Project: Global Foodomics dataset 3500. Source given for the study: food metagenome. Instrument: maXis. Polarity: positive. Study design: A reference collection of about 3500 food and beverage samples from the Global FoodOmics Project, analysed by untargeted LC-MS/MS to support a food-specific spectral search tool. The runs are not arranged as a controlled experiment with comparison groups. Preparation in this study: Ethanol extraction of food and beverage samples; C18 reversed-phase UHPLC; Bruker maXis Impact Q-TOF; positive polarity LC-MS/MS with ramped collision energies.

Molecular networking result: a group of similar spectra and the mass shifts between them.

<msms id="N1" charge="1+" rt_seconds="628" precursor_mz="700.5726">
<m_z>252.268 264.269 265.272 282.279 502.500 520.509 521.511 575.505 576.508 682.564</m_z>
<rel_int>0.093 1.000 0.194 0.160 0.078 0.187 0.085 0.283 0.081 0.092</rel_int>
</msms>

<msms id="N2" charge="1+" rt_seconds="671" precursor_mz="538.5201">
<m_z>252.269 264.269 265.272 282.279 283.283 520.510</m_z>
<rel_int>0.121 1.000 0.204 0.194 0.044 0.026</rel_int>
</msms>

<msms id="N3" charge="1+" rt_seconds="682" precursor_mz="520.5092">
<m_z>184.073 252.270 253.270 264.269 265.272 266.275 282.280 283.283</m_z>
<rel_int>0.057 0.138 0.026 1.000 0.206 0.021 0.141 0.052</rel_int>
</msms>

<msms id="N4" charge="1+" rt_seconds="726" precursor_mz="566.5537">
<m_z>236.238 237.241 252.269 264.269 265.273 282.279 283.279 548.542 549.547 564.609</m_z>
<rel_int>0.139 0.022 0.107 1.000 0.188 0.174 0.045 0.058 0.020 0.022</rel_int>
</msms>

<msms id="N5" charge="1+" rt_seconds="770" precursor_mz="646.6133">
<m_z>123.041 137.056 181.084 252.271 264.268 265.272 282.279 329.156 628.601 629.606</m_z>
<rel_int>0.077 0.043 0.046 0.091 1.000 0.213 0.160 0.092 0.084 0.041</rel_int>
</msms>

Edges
N3 to N2: +18.011, +H2O
N2 to N4: +28.034, +C2H4
N2 to N1: +162.052, +C6H10O5
N2 to N5: +108.093, +C8H12

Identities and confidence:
N2: [M+H]+ of Cer 18:1;O2/16:0, C34H67NO3 (rule-based lipid annotation).
N3: Level 3: Cer 18:1;O2/16:0 | C34H67NO3 | [M+H-H2O]+.
N4: [M+H]+ of Cer 18:1;O2/18:0, C36H71NO3 (rule-based lipid annotation). Double-bond positions are not determined.
N1: hexosylceramide; HexCer 18:1;O2/16:0; C40H77NO8; [M+H]+. Double-bond positions are not determined.
N5: Level 3: Cer 18:1;O2/24:2 | C42H79NO3 | [M+H]+.
